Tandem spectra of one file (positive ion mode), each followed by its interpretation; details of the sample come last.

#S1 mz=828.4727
433.309 100 C30H41O2+
451.320 87 C30H43O3+
85.029 75 C4H5O2+
145.049 62 C6H9O4+
423.325 33 C29H43O2+
127.039 32
469.330 23 C30H45O4+
97.029 20 C5H5O2+
421.310 17 C29H41O2+
405.314 16 C29H41O+
95.086 16 C7H11+
163.061 13 C6H11O5+
415.299 11 C30H39O+
187.148 9 C14H19+
109.102 8 C8H13+
439.319 7 C29H43O3+
135.116 6 C10H15+
185.132 6 C14H17+
213.163 6 C16H21+
161.133 6 C12H17+
179.143 6 C12H19O+
173.132 5 C13H17+
177.164 5 C13H21+
119.086 5 C9H11+
189.163 5 C14H21+
201.163 5 C15H21+
69.034 5 C4H5O+
99.044 5 C5H7O2+
-> C42H70NO15+; most likely C42H66O15 as [M+NH4]+. No structure assigned. Elutes at 6.1 min.

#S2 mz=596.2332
149.023 100 C8H5O3+
89.060 52 C4H9O2+
473.143 29
281.102 27 C14H17O6+
193.049 22 C10H9O4+
237.075 18 C12H13O5+
133.085 6 C6H13O3+
73.029 2
473.207 2
177.112 2
325.129 1
107.071 1
348.736 1
200.956 1
145.126 1
306.756 1
131.941 1
-> C28H38NO13+; most likely C28H34O13 as [M+NH4]+. No structure assigned. Elutes at 6.1 min.
Structure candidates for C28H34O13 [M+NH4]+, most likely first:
O=C(OCCOCCO)c1ccccc1C(=O)OCCOCCOC(=O)c1ccccc1C(=O)OCCOCCO 27%
not listed 73%

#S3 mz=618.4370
130.086 100 C6H12NO2+
393.315 22 C28H41O+
102.092 18 C5H12NO+
84.081 17 C5H10N+
618.437 16 C36H60NO7+ precursor
411.326 8 C28H43O2+
512.409 7 C33H54NO3+
99.081 7 C6H11O+
187.148 6 C14H19+
375.304 5
161.132 5 C12H17+
205.159 3
600.424 3
201.163 2
215.179 2
540.400 2
147.117 2
213.163 2
163.148 2
121.102 2
199.148 2
558.418 2
253.197 2
578.753 2
149.133 1
531.617 1
453.335 1
175.147 1
-> Tentative composition C36H60NO7+. Elutes at 6.1 min.

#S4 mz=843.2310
843.230 100 C38H44NaO20+ precursor
343.078 54 C16H16NaO7+
537.137 44
329.082 11 C21H13O4+
555.147 5 C26H28NaO12+
337.409 4
177.054 3 C10H9O3+
724.702 3
184.215 2
745.740 2
392.783 2
95.048 2
227.749 2
-> Smiglaside C (Not validated), COc1cc(C=CC(=O)OCC2OC(CO)(OC3OC(COC(C)=O)C(OC(C)=O)C(O)C3OC(C)=O)C(OC(=O)C=Cc3ccc(O)c(OC)c3)C2O)ccc1O or a close isomer (C38H44O20, [M+Na]+). Likely class: Carboxylic acids and derivatives. Elutes at 6.2 min.
Structure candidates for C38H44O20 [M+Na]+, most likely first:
Smiglaside C (Not validated), COc1cc(C=CC(=O)OCC2OC(CO)(OC3OC(COC(C)=O)C(OC(C)=O)C(O)C3OC(C)=O)C(OC(=O)C=Cc3ccc(O)c(OC)c3)C2O)ccc1O 41%
COc1cc(C=CC(=O)OCC2OC(COC(C)=O)(OC3OC(COC(C)=O)C(O)C(O)C3OC(C)=O)C(OC(=O)C=Cc3ccc(O)c(OC)c3)C2O)ccc1O 4%
not listed 55%

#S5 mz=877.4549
347.094 100 C12H20NaO10+
877.454 34 C44H70NaO16+ precursor
553.350 15 C32H50NaO6+
493.328 4 C30H46NaO4+
-> C44H70NaO16+; most likely C44H70O16 as [M+Na]+. No structure assigned. Elutes at 6.2 min.
Structure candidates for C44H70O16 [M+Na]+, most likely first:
CC(=O)OC1CC2(C)C(CCC3(C)C2C=CC2C4C(O)C(C)(C)CCC4(C(=O)OC4OC(COC5OC(CO)C(O)C(O)C5O)C(O)C(O)C4O)CCC23C)C(C)(C)C1O 11%
not listed 89%

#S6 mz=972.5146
145.049 100 C6H9O4+
127.039 95
163.060 82 C6H11O5+
103.039 47 C4H7O3+
85.029 39 C4H5O2+
307.102 37 C12H19O9+
451.320 32 C30H43O3+
271.081 30 C12H15O7+
433.310 25 C30H41O2+
289.092 24 C12H17O8+
97.029 12 C5H5O2+
109.029 11 C6H5O2+
469.328 9
423.325 9 C29H43O2+
187.060 8 C8H11O5+
99.044 6 C5H7O2+
205.071 6 C8H13O6+
405.316 6 C29H41O+
421.312 5 C29H41O2+
95.086 5 C7H11+
253.070 4 C12H13O6+
169.049 3
161.133 3
439.320 3
225.163 2
279.210 2
415.300 2
147.117 2
-> C48H78NO19+; most likely C48H74O19 as [M+NH4]+. No structure assigned. Elutes at 6.2 min.

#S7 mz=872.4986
435.325 100 C30H43O2+
453.336 49 C30H45O3+
85.029 32 C4H5O2+
145.049 26 C6H9O4+
201.163 17 C15H21+
127.039 15
95.086 12 C7H11+
97.029 10 C5H5O2+
187.148 9 C14H19+
407.333 9 C29H43O+
247.169 9 C16H23O2+
161.132 8 C12H17+
417.314 7 C30H41O+
215.179 7 C16H23+
163.060 7 C6H11O5+
147.116 7 C11H15+
213.163 7 C16H21+
221.153 6 C14H21O2+
145.101 6 C11H13+
159.117 6 C12H15+
199.148 6 C15H19+
175.148 6 C13H19+
173.133 5 C13H17+
109.101 5 C8H13+
163.148 5 C12H19+
229.195 5 C17H25+
185.132 5
135.117 5 C10H15+
-> C44H74NO16+; most likely C44H70O16 as [M+NH4]+. No structure assigned. Elutes at 6.3 min.

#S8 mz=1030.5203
127.039 100
145.049 99 C6H9O4+
163.060 92 C6H11O5+
103.039 50 C4H7O3+
85.029 43 C4H5O2+
307.102 40 C12H19O9+
271.081 30 C12H15O7+
289.091 25 C12H17O8+
449.304 14 C30H41O3+
97.029 13 C5H5O2+
187.060 11 C8H11O5+
431.293 11 C30H39O2+
109.029 9 C6H5O2+
99.044 9 C5H7O2+
205.071 7 C8H13O6+
467.315 5 C30H43O4+
309.221 4
253.070 4
81.034 3
433.135 3
169.049 3
403.299 2
337.252 2
95.086 2
405.316 2
219.140 2
413.283 2
115.039 2
-> C50H80NO21+; most likely C50H76O21 as [M+NH4]+. No structure assigned. Elutes at 6.3 min.

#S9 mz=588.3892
102.055 100 C4H8NO2+
391.299 28 C28H39O+
409.310 19 C28H41O2+
74.061 17 C3H8NO+
56.050 13 C3H6N+
187.148 9 C14H19+
588.389 9 C34H54NO7+ precursor
161.132 9 C12H17+
99.081 7 C6H11O+
482.363 4 C31H48NO3+
528.368 4
570.377 4
351.269 4
217.158 3
147.117 3
245.190 3
121.101 3
229.158 3
510.357 2
203.143 2
337.407 2
159.117 2
145.101 2
469.328 2
215.178 2
199.149 2
175.148 2
191.142 2
-> The ion is C34H54NO7+. Elutes at 6.3 min.

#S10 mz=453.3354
435.325 100 C30H43O2+ loss of H2O
453.336 79 C30H45O3+ precursor
229.195 25
95.084 22
201.164 21 C15H21+
215.179 18 C16H23+
161.132 16 C12H17+
221.153 16
187.148 16 C14H19+
175.148 15 C13H19+
147.115 14
159.117 14 C12H15+
109.100 14
213.164 13 C16H21+
185.132 11 C14H17+
121.099 11
145.101 11 C11H13+
119.084 10
107.084 10
173.133 10 C13H17+
133.101 10 C10H13+
135.115 9
407.332 8 C29H43O+ loss of CH2O2
149.132 8 C11H17+
179.143 8
199.148 8 C15H19+
247.205 7
189.164 7 C14H21+
-> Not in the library, but it fragments like Betulonic acid (C=C(C)C1CCC2(C(=O)O)CCC3(C)C(CCC4C5(C)CCC(=O)C(C)(C)C5CCC43C)C12) offset by -2.0157 = -H2. So [M+H]+ of C30H44O3. The link is tentative. Elutes at 6.4 min.

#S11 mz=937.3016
145.049 100 C6H9O4+
127.039 100
163.060 98 C6H11O5+
307.102 48 C12H19O9+
271.081 45 C12H15O7+
103.039 44 C4H7O3+
85.029 44 C4H5O2+
289.091 31 C12H17O8+
109.029 14 C6H5O2+
97.029 12 C5H5O2+
187.060 11 C8H11O5+
433.133 11 C18H25O12+
253.070 10 C12H13O6+
205.070 6 C8H13O6+
99.044 6 C5H7O2+
451.142 5
415.123 4 C18H23O11+
349.111 3
235.060 3
397.111 2
81.034 2
559.161 2
469.157 2
209.080 2
247.080 2
245.101 2
169.049 2
577.177 2
-> The ion is C36H57O28+. Elutes at 6.4 min.

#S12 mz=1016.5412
127.039 100
145.049 97 C6H9O4+
163.060 77 C6H11O5+
103.039 52 C4H7O3+
435.325 50 C30H43O2+
85.029 44 C4H5O2+
307.102 37 C12H19O9+
271.081 30 C12H15O7+
289.092 25 C12H17O8+
453.336 24 C30H45O3+
97.029 16 C5H5O2+
109.029 12 C6H5O2+
187.060 11 C8H11O5+
99.044 8 C5H7O2+
205.070 8 C8H13O6+
201.164 5 C15H21+
253.070 5 C12H13O6+
95.086 5 C7H11+
187.148 4 C14H19+
417.314 4 C30H41O+
169.049 4 C8H9O4+
407.332 4
247.169 4
213.164 3
159.118 3
229.196 3
161.133 3
199.148 3
-> C50H82NO20+; most likely C50H78O20 as [M+NH4]+. No structure assigned. Elutes at 6.4 min.

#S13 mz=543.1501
163.039 100 C9H7O3+
169.049 94 C8H9O4+
177.054 28 C10H9O3+
337.418 14
337.381 8
418.834 7
533.559 7
147.044 6 C9H7O2+
449.332 6
74.931 5
-> The ion is C27H27O12+. Elutes at 6.5 min.

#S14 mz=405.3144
405.315 100 C29H41O+ precursor
323.237 13 C23H31O+ loss of C6H10
95.086 12 C7H11+
295.205 10 C21H27O+
335.237 9 C24H31O+ loss of C5H10
173.132 7 C13H17+
199.148 6 C15H19+
309.221 5 C22H29O+ loss of C7H12
377.283 5 C27H37O+ loss of C2H4
81.070 4 C6H9+
201.164 4 C15H21+
109.101 4 C8H13+
159.116 4 C12H15+
215.180 4 C16H23+
147.117 3 C11H15+
387.304 3 C29H39+ loss of H2O
107.086 3 C8H11+
161.132 3 C12H17+
349.252 3 C25H33O+ loss of C4H8
119.086 3 C9H11+
175.148 3 C13H19+
145.101 3 C11H13+
135.116 3 C10H15+
229.195 3 C17H25+
133.101 3 C10H13+
227.179 3 C17H23+
149.132 2 C11H17+
213.163 2 C16H21+
-> Tentative composition C29H41O+. Elutes at 6.7 min.

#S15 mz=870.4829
451.320 100 C30H43O3+
433.309 79 C30H41O2+
85.029 43 C4H5O2+
145.049 36 C6H9O4+
127.039 20
231.174 19 C16H23O+
405.315 19 C29H41O+
97.029 12 C5H5O2+
95.086 10 C7H11+
245.189 10 C17H25O+
415.297 10
221.153 10 C14H21O2+
163.060 9 C6H11O5+
247.169 8 C16H23O2+
423.327 6 C29H43O2+
217.159 6 C15H21O+
147.116 5 C11H15+
109.101 5 C8H13+
229.159 5 C16H21O+
175.148 4 C13H19+
309.220 4
203.143 4
199.148 4
173.132 4
145.101 4
297.221 4
469.329 4
215.143 4
-> C44H72NO16+; most likely C44H68O16 as [M+NH4]+. No structure assigned. Elutes at 6.7 min.

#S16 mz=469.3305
451.320 100 C30H43O3+ loss of H2O
433.309 56 C30H41O2+ loss of 2 H2O
231.174 41 C16H23O+
95.086 38 C7H11+
469.330 34 C30H45O4+ precursor
217.158 22 C15H21O+
423.326 22 C29H43O2+ loss of CH2O2
405.316 19 C29H41O+ loss of CH2O2 + H2O
109.101 16 C8H13+
161.132 16 C12H17+
145.101 16 C11H13+
173.132 15 C13H17+
159.117 12 C12H15+
121.101 12 C9H13+
185.132 12 C14H17+
203.143 12 C14H19O+
421.314 11
147.116 11 C11H15+
119.086 11 C9H11+
297.219 11
175.148 10 C13H19+
135.117 10 C10H15+
213.164 10 C16H21+
199.148 10 C15H19+
107.086 10 C8H11+
187.147 9 C14H19+
133.101 9 C10H13+
149.132 9 C11H17+
-> The ion is C30H45O4+. Elutes at 6.7 min.

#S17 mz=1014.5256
145.049 100 C6H9O4+
127.039 99
163.060 82 C6H11O5+
103.039 48 C4H7O3+
307.102 43 C12H19O9+
85.029 42 C4H5O2+
271.081 32 C12H15O7+
289.091 30 C12H17O8+
451.320 21 C30H43O3+
433.309 19 C30H41O2+
97.029 13 C5H5O2+
187.060 11 C8H11O5+
109.029 11 C6H5O2+
99.044 9 C5H7O2+
205.071 8 C8H13O6+
253.071 6 C12H13O6+
405.314 5 C29H41O+
169.050 3
415.298 3
231.174 3
221.153 2
245.189 2
415.121 2
95.086 2
247.168 2
81.034 2
451.141 2
423.325 2
-> C50H80NO20+; most likely C50H76O20 as [M+NH4]+. No structure assigned. Likely class: Prenol lipids. Elutes at 6.8 min.

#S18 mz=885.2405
885.240 100 C40H46NaO21+ precursor
343.078 51 C16H16NaO7+
579.146 15 C28H28NaO12+
177.054 11 C10H9O3+
597.158 9
385.087 6
329.083 5 C12H18NaO9+
199.036 5 C10H8NaO3+
149.021 3 C6H6NaO3+
259.057 3 C12H12NaO5+
169.048 2
215.273 1
325.071 1
131.985 1
132.905 1
132.916 1
-> COc1cc(C=CC(=O)OCC2OC(COC(C)=O)(OC3OC(COC(C)=O)C(OC(C)=O)C(O)C3OC(C)=O)C(OC(=O)C=Cc3ccc(O)c(OC)c3)C2O)ccc1O or a close isomer (C40H46O21, [M+Na]+). Likely class: Carboxylic acids and derivatives. Elutes at 6.8 min.
Structure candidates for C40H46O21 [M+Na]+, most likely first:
COc1cc(C=CC(=O)OCC2OC(COC(C)=O)(OC3OC(COC(C)=O)C(OC(C)=O)C(O)C3OC(C)=O)C(OC(=O)C=Cc3ccc(O)c(OC)c3)C2O)ccc1O 17%
COc1cc(C=CC(=O)OCC2OC(COC(C)=O)(OC3OC(COC(C)=O)C(O)C(OC(C)=O)C3OC(C)=O)C(OC(=O)C=Cc3ccc(O)c(OC)c3)C2O)ccc1O 10%
COc1cc(C=CC(=O)OCC2OC(COC(C)=O)(OC3OC(COC(C)=O)C(OC(C)=O)C(OC(C)=O)C3O)C(OC(=O)C=Cc3ccc(O)c(OC)c3)C2O)ccc1O 6%
COc1cc(C=CC(=O)OCC2OC(CO)(OC3OC(COC(C)=O)C(OC(C)=O)C(O)C3OC(C)=O)C(OC(=O)C=Cc3ccc(OC(C)=O)c(OC)c3)C2O)ccc1O (in silico) 4%
not listed 63%

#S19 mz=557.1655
177.054 100 C10H9O3+
169.049 16 C8H9O4+
145.028 9 C9H5O2+
343.043 6
527.662 6
322.808 6
399.228 6
266.964 5
-> The ion is C28H29O12+. Elutes at 6.9 min.

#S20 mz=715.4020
715.401 100 C38H60NaO11+ precursor
553.349 62 C32H50NaO6+
493.328 19 C30H46NaO4+
655.384 2
185.041 1
447.333 1
223.258 1
87.059 1
102.123 1
-> C38H60NaO11+; most likely C38H60O11 as [M+Na]+. No structure assigned. Elutes at 6.9 min.

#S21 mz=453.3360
435.325 100 C30H43O2+ loss of H2O
453.336 92 C30H45O3+ precursor
201.164 44 C15H21+
95.086 34 C7H11+
187.149 25 C14H19+
161.132 18 C12H17+
229.195 18 C17H25+
175.148 17 C13H19+
159.116 17 C12H15+
149.133 16 C11H17+
109.101 16 C8H13+
121.101 14 C9H13+
173.132 14 C13H17+
133.101 13 C10H13+
213.163 13 C16H21+
147.117 13 C11H15+
145.101 12 C11H13+
189.163 12 C14H21+
407.330 12 C29H43O+ loss of CH2O2
215.179 12 C16H23+
199.148 11 C15H19+
221.154 10 C14H21O2+
107.086 10 C8H11+
119.086 10 C9H11+
81.071 9 C6H9+
171.116 9 C13H15+
247.205 9 C17H27O+
163.148 9 C12H19+
-> The ion is C30H45O3+. Elutes at 6.9 min.

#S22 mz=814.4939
437.341 100 C30H45O2+
85.029 41 C4H5O2+
145.049 36 C6H9O4+
127.039 20
187.148 13 C14H19+
455.350 12
175.148 12 C13H19+
97.029 10 C5H5O2+
109.101 10 C8H13+
163.060 9 C6H11O5+
201.163 8 C15H21+
95.086 8 C7H11+
173.132 7 C13H17+
409.346 7 C29H45O+
249.185 6 C16H25O2+
159.117 6 C12H15+
203.180 6 C15H23+
235.169 5 C15H23O2+
149.133 5 C11H17+
147.117 4 C11H15+
419.331 4 C30H43O+
161.132 4 C12H17+
189.164 4 C14H21+
123.117 4
205.158 4
191.179 4
109.029 3
163.148 3
-> C42H72NO14+; most likely C42H68O14 as [M+NH4]+. No structure assigned. Elutes at 6.9 min.

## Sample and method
Sample origin: Hechtia texensis
Instrument: Orbitrap Fusion
Sample: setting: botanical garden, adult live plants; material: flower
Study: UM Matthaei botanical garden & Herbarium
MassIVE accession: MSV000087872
